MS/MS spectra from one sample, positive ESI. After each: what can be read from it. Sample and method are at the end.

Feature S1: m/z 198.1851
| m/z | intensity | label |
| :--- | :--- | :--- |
| 55.0547 | 316 | C4H7+ |
| 69.0701 | 446 | C5H9+ |
| 81.0700 | 386 | C6H9+ |
| 83.0856 | 830 | C6H11+ |
| 91.0541 | 292 | C7H7+ |
| 95.0857 | 276 | C7H11+ |
| 97.0647 | 252 | C6H9O+ |
| 97.1013 | 584 | C7H13+ |
| 100.0756 | 310 | C5H10NO+ |
| 107.0857 | 317 | C8H11+ |
| 114.0914 | 311 | C6H12NO+ |
| 163.1483 | 999 | C12H19+ |
| 181.1589 | 568 | C12H21O+ |
| 198.1850 | 961 | C12H24NO+ precursor |
Annotation?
Composition C12H24NO+; not identified further. Confidence 1.00. tR 259 s.

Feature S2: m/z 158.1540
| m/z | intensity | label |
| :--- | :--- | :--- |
| 57.0340 | 9 |  |
| 57.0703 | 140 | C4H9+ |
| 75.9450 | 15 |  |
| 76.9330 | 16 |  |
| 88.0756 | 39 | C4H10NO+ |
| 90.9769 | 10 |  |
| 102.0913 | 452 | C5H12NO+ |
| 117.9594 | 60 |  |
| 125.0022 | 15 |  |
| 135.9699 | 15 |  |
| 158.1539 | 999 | C9H20NO+ precursor |
Annotation?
C9H20NO+; most likely C9H19NO as [M+H]+. No structure assigned. Confidence 0.98. tR 274 s.

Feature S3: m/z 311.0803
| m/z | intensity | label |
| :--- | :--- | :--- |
| 68.0498 | 60 |  |
| 92.0494 | 61 | C6H6N+ |
| 108.0443 | 379 | C6H6NO+ |
| 110.0600 | 24 | C6H8NO+ |
| 127.0500 | 26 | C5H7N2O2+ |
| 154.0610 | 37 | C6H8N3O2+ |
| 155.0688 | 48 |  |
| 156.0113 | 653 | C6H6NO2S+ |
| 156.0767 | 827 | C6H10N3O2+ |
| 173.0581 | 38 |  |
| 218.0230 | 121 | C6H8N3O4S+ |
| 230.0796 | 30 |  |
| 245.1031 | 184 | C12H13N4O2+ |
| 311.0803 | 999 | C12H15N4O4S+ precursor |
What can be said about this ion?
Putatively Sulfadimethoxine (C12H14N4O4S, [M+H]+): COc1cc(NS(=O)(=O)c2ccc(N)cc2)nc(OC)n1 Ambiguous: Sulfadoxine (COc1ncnc(NS(=O)(=O)c2ccc(N)cc2)c1OC) fits too. (Benzene and substituted derivatives). tR 217 s.

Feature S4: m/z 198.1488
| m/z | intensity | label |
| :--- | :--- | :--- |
| 69.0702 | 449 | C5H9+ |
| 74.0965 | 156 | C4H12N+ |
| 74.9312 | 139 |  |
| 83.0855 | 110 | C6H11+ |
| 91.0541 | 999 | C7H7+ |
| 93.0700 | 292 | C7H9+ |
| 97.0649 | 147 | C6H9O+ |
| 100.0756 | 127 | C5H10NO+ |
| 107.0854 | 291 | C8H11+ |
| 115.9640 | 453 |  |
| 135.1167 | 736 | C10H15+ |
| 152.1437 | 727 | C10H18N+ |
| 153.1277 | 113 | C10H17O+ |
| 198.1484 | 816 | C11H20NO2+ precursor |
Annotation?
Composition C11H20NO2+; not identified further. Confidence 0.96. tR 211 s.

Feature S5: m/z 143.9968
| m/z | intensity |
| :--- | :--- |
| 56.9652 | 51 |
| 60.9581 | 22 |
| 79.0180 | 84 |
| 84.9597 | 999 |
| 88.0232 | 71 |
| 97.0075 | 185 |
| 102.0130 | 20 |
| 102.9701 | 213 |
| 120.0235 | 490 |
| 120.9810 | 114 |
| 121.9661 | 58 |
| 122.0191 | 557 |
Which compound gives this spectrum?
No confident match or formula. tR 222 s.

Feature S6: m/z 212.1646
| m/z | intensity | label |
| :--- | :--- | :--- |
| 67.0545 | 111 | C5H7+ |
| 69.0701 | 258 | C5H9+ |
| 81.0699 | 236 | C6H9+ |
| 83.0857 | 367 | C6H11+ |
| 93.0699 | 228 | C7H9+ |
| 95.0854 | 122 | C7H11+ |
| 97.0648 | 127 | C6H9O+ |
| 107.0854 | 206 | C8H11+ |
| 121.1011 | 197 | C9H13+ |
| 149.1324 | 609 | C11H17+ |
| 159.1167 | 75 | C12H15+ |
| 166.1589 | 999 | C11H20N+ |
| 167.1434 | 168 | C11H19O+ |
| 212.1643 | 973 | C12H22NO2+ precursor |
What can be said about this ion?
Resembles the [M+H-H2O]+ spectrum of Dodecanedioic acid (O=C(O)CCCCCCCCCCC(=O)O, m/z 213.1485); the precursor differs by +HN -O. Ion formula C12H22NO2+. Treat the relationship as a lead only. tR 236 s.

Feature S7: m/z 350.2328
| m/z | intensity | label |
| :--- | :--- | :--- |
| 90.9763 | 63 |  |
| 91.9101 | 56 |  |
| 195.0490 | 52 |  |
| 272.2014 | 60 | C18H26NO+ |
| 300.1950 | 176 | C19H26NO2+ |
| 318.2062 | 246 | C19H28NO3+ |
| 332.2205 | 212 | C20H30NO3+ |
| 350.2337 | 999 | C20H32NO4+ precursor |
Annotation?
C20H32NO4+; most likely C20H31NO4 as [M+H]+. No structure assigned. Confidence 0.86. tR 230 s.

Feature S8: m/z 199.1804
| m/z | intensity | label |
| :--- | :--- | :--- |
| 55.0546 | 40 | C4H7+ |
| 74.0967 | 585 | C4H12N+ |
| 75.9448 | 39 |  |
| 91.0542 | 236 | C7H7+ |
| 100.0756 | 272 | C5H10NO+ |
| 128.1433 | 62 | C8H18N+ |
| 146.9650 | 44 |  |
| 155.1537 | 54 | C9H19N2+ |
| 181.1697 | 85 | C11H21N2+ |
| 199.1803 | 999 | C11H23N2O+ precursor |
Annotation?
C11H23N2O+; most likely C11H22N2O as [M+H]+. No structure assigned. Class: Organic carbonic acids and derivatives. Confidence 0.90. tR 223 s.
Ranked candidates for C11H22N2O [M+H]+: 3-cyclohexyl-1,1-diethylurea, CCN(CC)C(=O)NC1CCCCC1 20%; none of these 80%

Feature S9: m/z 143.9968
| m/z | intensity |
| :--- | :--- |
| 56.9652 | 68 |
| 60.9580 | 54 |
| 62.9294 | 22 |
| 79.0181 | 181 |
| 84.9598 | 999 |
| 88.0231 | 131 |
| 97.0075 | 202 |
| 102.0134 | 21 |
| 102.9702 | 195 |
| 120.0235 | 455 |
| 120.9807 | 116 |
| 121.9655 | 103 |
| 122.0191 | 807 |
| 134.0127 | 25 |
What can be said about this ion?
Not annotated. tR 253 s.

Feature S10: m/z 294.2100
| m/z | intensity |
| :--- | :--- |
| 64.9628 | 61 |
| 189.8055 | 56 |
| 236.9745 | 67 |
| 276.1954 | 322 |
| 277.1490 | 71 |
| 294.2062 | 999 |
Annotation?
No annotation. tR 222 s.

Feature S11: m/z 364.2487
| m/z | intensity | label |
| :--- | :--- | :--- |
| 54.9750 | 30 |  |
| 314.2115 | 80 | C20H28NO2+ |
| 332.2229 | 79 | C20H30NO3+ |
| 346.2365 | 278 | C21H32NO3+ |
| 364.2484 | 999 | C21H34NO4+ precursor |
Annotation?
C21H34NO4+; most likely C21H33NO4 as [M+H]+. No structure assigned. Class: Prenol lipids. Confidence 0.98. tR 246 s.
Ranked candidates for C21H33NO4 [M+H]+: CCN1CC2CCC(OC)C34C2CC(C13)C1(O)CC(O)C2CC4C1C2O (in silico) 6%; COC1CC2(O)C3CC4C5(C)CCC(O)C4(C4CC1C(O)C42)C3N(C)C5 (in silico) 5%; none of these 89%

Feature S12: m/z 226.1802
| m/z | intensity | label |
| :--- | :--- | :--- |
| 55.0547 | 134 | C4H7+ |
| 67.0545 | 124 | C5H7+ |
| 69.0701 | 147 | C5H9+ |
| 81.0700 | 354 | C6H9+ |
| 83.0856 | 320 | C6H11+ |
| 93.0698 | 171 | C7H9+ |
| 95.0855 | 280 | C7H11+ |
| 97.1011 | 215 | C7H13+ |
| 107.0854 | 241 | C8H11+ |
| 121.1011 | 225 | C9H13+ |
| 163.1481 | 414 | C12H19+ |
| 180.1745 | 968 | C12H22N+ |
| 181.1584 | 121 | C12H21O+ |
| 226.1801 | 999 | C13H24NO2+ precursor |
Best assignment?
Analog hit: FA 13:1;O2 | [M+H-H2O]+ | delta -0.9840 | +HN -O. Ion formula C13H24NO2+. Likely change: O replaced by NH (such as acid to amide). Treat the relationship as a lead only. tR 258 s.

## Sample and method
MS platform: Q Exactive
Method: C18 positive mode Q Exactive
Run type: blank
Title: ONR Primary - Human-Plasma
MassIVE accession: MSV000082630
